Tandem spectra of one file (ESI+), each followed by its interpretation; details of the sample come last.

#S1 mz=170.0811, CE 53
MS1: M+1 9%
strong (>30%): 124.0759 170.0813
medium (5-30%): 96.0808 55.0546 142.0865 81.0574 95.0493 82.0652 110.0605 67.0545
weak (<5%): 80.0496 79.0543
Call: Level 3: related to the [M+H-2H2O]+ ion of pantothenic acid, CC(C)(CO)C(O)C(=O)NCCC(=O)O, with -CH2 (-14.0157 Da). That gives C8H12NO3+. The scaffold is a hypothesis. RT = 2.7 min

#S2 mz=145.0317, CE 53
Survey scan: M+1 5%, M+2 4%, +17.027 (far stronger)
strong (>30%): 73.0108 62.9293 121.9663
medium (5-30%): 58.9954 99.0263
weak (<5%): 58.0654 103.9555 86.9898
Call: Ion formula C6H9O2S+; adduct and structure open. This ion alone may not settle the call. Estimated probability 0.97. RT = 2.8 min

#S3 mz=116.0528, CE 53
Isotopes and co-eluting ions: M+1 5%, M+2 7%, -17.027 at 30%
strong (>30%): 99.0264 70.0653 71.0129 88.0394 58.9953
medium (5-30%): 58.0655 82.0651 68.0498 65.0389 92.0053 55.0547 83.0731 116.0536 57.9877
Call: Fragments: 99.0264 C5H7S+, 82.0651 C5H8N+, 70.0653 C4H8N+, 68.0498 C4H6N+, 58.9953 C2H3S+, 58.0655 C3H8N+. Ion C5H10NS+, likely [M+H]+ of C5H9NS; structure open. Estimated probability 0.98. RT = 2.9 min

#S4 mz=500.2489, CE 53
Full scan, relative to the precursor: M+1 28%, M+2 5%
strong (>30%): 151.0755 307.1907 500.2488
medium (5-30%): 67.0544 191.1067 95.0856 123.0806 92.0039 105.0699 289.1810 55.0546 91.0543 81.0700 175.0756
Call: Ion C24H38NO10+, likely [M+NH4]+ of C24H34O10; structure open. Estimated probability 0.97. RT = 2.9 min

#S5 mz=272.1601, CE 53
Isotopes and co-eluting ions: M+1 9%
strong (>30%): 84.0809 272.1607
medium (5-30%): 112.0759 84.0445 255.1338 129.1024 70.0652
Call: Best formula C12H21N3O4 as [M+H]+; not identified further. RT = 3.0 min

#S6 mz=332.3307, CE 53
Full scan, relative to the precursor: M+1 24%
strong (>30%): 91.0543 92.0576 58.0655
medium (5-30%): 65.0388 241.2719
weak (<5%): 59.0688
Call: Assigned ions: 91.0543 C7H7+, 65.0388 C5H5+, 58.0655 C3H8N+. Benzyl-dimethyl-tetradecylammonium, CCCCCCCCCCCCCC[N+](C)(C)Cc1ccccc1 or a close isomer (C23H42N, [M]+). Estimated probability 0.95. RT = 3.1 min.
Possible structures for C23H42N [M]+ (probability): 95% Benzyl-dimethyl-tetradecylammonium, CCCCCCCCCCCCCC[N+](C)(C)Cc1ccccc1; 5% not listed

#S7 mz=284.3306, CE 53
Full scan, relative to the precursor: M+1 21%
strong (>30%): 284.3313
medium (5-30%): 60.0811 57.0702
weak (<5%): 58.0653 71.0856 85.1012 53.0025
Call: Fragment formulas: 71.0856 C5H11+, 60.0811 C3H10N+, 58.0653 C3H8N+, 57.0702 C4H9+. Ion C19H42N+, likely [M]+ of C19H42N; structure open. Likely class: Organonitrogen compounds. Estimated probability 1.00. RT = 3.3 min.
Possible structures for C19H42N [M]+ (probability): 18% cetrimonium, CCCCCCCCCCCCCCCC[N+](C)(C)C; 82% not listed

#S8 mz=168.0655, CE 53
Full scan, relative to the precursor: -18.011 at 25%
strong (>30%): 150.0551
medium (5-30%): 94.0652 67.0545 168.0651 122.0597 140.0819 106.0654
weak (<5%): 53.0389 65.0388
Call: Peaks explained: 150.0551 C8H8NO2+, 122.0597 C7H8NO+, 106.0654 C7H8N+, 94.0652 C6H8N+, 67.0545 C5H7+, 53.0389 C4H5+. Ion C8H10NO3+, likely [M+H]+ of C8H9NO3; structure open. Estimated probability 0.98. RT = 3.4 min

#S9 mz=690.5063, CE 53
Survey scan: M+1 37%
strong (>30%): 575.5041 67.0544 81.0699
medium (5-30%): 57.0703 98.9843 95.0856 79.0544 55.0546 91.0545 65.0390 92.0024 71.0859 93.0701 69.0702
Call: Ion formula C37H73NO8P+; adduct and structure open. Estimated probability 0.97. RT = 3.6 min

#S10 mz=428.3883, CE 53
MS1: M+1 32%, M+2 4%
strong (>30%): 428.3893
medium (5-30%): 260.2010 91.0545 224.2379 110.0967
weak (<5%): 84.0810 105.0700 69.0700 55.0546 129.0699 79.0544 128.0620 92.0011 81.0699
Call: C29H50NO+ fits the precursor and fragments; [M+H]+ of C29H49NO. Structure not assigned. RT = 3.7 min

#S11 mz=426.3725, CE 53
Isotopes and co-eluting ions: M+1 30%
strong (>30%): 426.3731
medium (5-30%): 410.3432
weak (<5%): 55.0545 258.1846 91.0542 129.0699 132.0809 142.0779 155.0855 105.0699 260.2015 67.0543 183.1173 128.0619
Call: Best formula C29H47NO as [M+H]+; not identified further. RT = 3.7 min

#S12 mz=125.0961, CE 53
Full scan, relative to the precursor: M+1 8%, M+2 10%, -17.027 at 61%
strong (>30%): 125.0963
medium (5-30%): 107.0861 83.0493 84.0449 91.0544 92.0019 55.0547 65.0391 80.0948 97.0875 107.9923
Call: Ion C8H13O+, likely [M+H]+ of C8H12O; structure open. Estimated probability 0.94. RT = 3.7 min.
Possible structures for C8H12O [M+H]+ (probability): 6% 6-Methyl-3,5-heptadien-2-one, CC(=O)C=CC=C(C)C; 5% 3,6-dimethylcyclohex-2-en-1-one, CC1=CC(=O)C(C)CC1; 5% 2,4-Octadienal, CCCC=CC=CC=O; 4% 2-methylhepta-2,5-dien-4-one, CC=CC(=O)C=C(C)C; 4% 4-methylhepta-3,5-dien-2-one, CC=CC(C)=CC(C)=O; 76% not listed

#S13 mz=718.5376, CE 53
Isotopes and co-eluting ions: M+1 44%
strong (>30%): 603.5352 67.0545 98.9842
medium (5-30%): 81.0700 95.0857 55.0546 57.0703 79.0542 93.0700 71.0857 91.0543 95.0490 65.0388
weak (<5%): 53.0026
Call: Ion formula C39H77NO8P+; adduct and structure open. Estimated probability 1.00. RT = 3.7 min

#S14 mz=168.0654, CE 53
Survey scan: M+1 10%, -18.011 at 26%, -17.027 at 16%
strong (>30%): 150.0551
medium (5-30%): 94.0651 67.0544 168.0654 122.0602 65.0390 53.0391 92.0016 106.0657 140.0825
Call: Ion C8H10NO3+, likely [M+H]+ of C8H9NO3; structure open. Estimated probability 0.98. RT = 3.8 min

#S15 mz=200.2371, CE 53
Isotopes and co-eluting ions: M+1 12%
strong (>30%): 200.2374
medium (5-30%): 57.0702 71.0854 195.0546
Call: Ion formula C13H30N+; adduct and structure open. Likely class: Organonitrogen compounds. Estimated probability 0.99. RT = 3.8 min

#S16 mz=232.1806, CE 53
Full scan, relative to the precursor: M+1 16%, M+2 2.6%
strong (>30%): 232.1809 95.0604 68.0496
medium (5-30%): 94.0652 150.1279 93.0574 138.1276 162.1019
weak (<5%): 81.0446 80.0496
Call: Fragment formulas: 95.0604 C5H7N2+, 94.0652 C6H8N+, 68.0496 C4H6N+. Ion C14H22N3+, likely [M+H]+ of C14H21N3; structure open. Estimated probability 0.92. RT = 3.8 min

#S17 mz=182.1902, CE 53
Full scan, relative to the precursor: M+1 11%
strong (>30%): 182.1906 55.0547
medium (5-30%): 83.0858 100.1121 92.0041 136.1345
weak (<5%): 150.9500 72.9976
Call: Ion formula C12H24N+; adduct and structure open. Likely class: Organonitrogen compounds. Estimated probability 1.00. RT = 3.8 min

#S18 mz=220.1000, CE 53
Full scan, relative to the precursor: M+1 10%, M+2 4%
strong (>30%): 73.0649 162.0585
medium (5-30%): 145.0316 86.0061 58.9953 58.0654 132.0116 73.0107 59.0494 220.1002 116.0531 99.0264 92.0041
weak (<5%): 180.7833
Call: Ion formula C9H18NO3S+; adduct and structure open. Estimated probability 0.98. RT = 3.8 min

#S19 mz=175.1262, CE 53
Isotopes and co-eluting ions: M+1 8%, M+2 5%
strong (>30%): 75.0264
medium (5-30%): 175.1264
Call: Ion C8H19N2S+, likely [M+H]+ of C8H18N2S; structure open. Estimated probability 0.99. RT = 3.9 min

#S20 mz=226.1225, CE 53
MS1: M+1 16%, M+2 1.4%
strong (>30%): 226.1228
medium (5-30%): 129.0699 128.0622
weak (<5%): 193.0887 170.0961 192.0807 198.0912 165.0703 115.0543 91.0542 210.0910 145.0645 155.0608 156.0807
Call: Ion C15H16NO+, likely [M+H]+ of C15H15NO; structure open. Estimated probability 0.83. RT = 4.0 min

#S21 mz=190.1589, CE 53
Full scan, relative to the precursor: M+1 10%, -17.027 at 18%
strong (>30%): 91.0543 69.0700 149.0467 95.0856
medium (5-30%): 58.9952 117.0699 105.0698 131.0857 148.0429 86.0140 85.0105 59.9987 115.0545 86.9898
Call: Ion formula C13H20N+; adduct and structure open. This ion alone may not settle the call. Estimated probability 0.97. RT = 4.0 min

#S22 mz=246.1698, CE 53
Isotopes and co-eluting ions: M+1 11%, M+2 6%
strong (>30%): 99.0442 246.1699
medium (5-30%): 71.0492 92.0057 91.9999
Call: Ion formula C12H24NO4+; adduct and structure open. Estimated probability 0.96. RT = 4.0 min

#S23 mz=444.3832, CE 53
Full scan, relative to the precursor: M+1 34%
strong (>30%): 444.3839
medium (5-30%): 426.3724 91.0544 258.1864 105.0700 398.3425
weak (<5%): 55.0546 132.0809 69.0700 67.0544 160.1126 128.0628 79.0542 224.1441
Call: Fragment formulas: 426.3724 C29H48NO+, 91.0544 C7H7+. Ion formula probably C29H50NO2+. Estimated probability 0.55. RT = 4.1 min

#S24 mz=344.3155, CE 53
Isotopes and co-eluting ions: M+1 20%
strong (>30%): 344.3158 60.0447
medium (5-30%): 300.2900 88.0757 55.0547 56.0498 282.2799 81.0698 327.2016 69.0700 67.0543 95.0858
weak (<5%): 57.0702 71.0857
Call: Assigned ions: 300.2900 C18H38NO2+, 88.0757 C4H10NO+, 60.0447 C2H6NO+, 55.0547 C4H7+. Ion C20H42NO3+, likely [M+H]+ of C20H41NO3; structure open. Estimated probability 0.88. RT = 4.4 min.
Possible structures for C20H41NO3 [M+H]+ (probability): 18% 4-(hydroxymethyl)-2-methyl-6-tetradecyl-1,3-oxazinan-5-ol, CCCCCCCCCCCCCCC1OC(C)NC(CO)C1O; 82% not listed

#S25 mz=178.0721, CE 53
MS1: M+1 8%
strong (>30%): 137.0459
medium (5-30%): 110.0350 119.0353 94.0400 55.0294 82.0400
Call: Ion formula C7H8N5O+; adduct and structure open. Estimated probability 1.00. RT = 4.5 min

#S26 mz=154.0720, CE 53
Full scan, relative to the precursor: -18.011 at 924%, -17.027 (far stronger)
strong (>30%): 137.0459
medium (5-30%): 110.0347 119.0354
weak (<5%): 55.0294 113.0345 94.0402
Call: Peaks explained: 137.0459 C5H5N4O+, 119.0354 C5H3N4+, 110.0347 C4H4N3O+. Ion formula C5H8N5O+; adduct and structure open. Estimated probability 0.99. RT = 4.5 min.
Possible structures for C5H4N4O [M+NH4]+ (probability): 30% Hypoxanthine, Oc1ncnc2nc[nH]c12; 70% not listed

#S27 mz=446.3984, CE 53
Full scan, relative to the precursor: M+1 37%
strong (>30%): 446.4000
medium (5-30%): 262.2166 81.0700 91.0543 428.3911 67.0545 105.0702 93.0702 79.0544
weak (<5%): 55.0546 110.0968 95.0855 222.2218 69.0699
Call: Level 4: C29H51NO2 | [M+H]+. RT = 4.6 min

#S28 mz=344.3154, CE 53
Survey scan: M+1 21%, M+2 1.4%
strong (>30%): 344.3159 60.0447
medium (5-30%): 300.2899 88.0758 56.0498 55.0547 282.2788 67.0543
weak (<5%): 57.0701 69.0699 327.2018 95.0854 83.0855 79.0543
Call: Assigned ions: 300.2899 C18H38NO2+, 88.0758 C4H10NO+, 60.0447 C2H6NO+, 56.0498 C3H6N+. Ion C20H42NO3+, likely [M+H]+ of C20H41NO3; structure open. Estimated probability 0.88. RT = 4.7 min.
Possible structures for C20H41NO3 [M+H]+ (probability): 18% 4-(hydroxymethyl)-2-methyl-6-tetradecyl-1,3-oxazinan-5-ol, CCCCCCCCCCCCCCC1OC(C)NC(CO)C1O; 82% not listed

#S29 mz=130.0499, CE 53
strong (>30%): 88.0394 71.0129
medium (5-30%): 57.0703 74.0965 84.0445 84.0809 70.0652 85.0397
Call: Ion formula C5H8NO3+; adduct and structure open. Possibly formed in the source. Estimated probability 1.00. RT = 4.8 min

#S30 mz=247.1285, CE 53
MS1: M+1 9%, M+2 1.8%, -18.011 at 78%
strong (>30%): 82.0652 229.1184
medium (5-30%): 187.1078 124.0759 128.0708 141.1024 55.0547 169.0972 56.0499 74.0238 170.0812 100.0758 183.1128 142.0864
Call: Assigned ions: 229.1184 C10H17N2O4+, 187.1078 C8H15N2O3+, 141.1024 C7H13N2O+, 128.0708 C6H10NO2+, 124.0759 C7H10NO+, 82.0652 C5H8N+. Ion C10H19N2O5+, likely [M+H]+ of C10H18N2O5; structure open. Estimated probability 0.99. RT = 4.8 min.
Possible structures for C10H18N2O5 [M+H]+ (probability): 13% CC(=O)NCC(O)CCC(NC(C)=O)C(=O)O (in silico); 87% not listed

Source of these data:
Species: Mus musculus
Acquired on: Thermo Q Exactive Orbitrap
Material: duodenum intestinal content
Treatment: vehicle (saline)
Time: 4 h after injection
Run details: treatment group: Vehicle; sample source: Intestinal content; chromatography: HILIC; Merck SeQuant ZIC-HILIC (150 x 2.1 mm, 5 µm)
Project: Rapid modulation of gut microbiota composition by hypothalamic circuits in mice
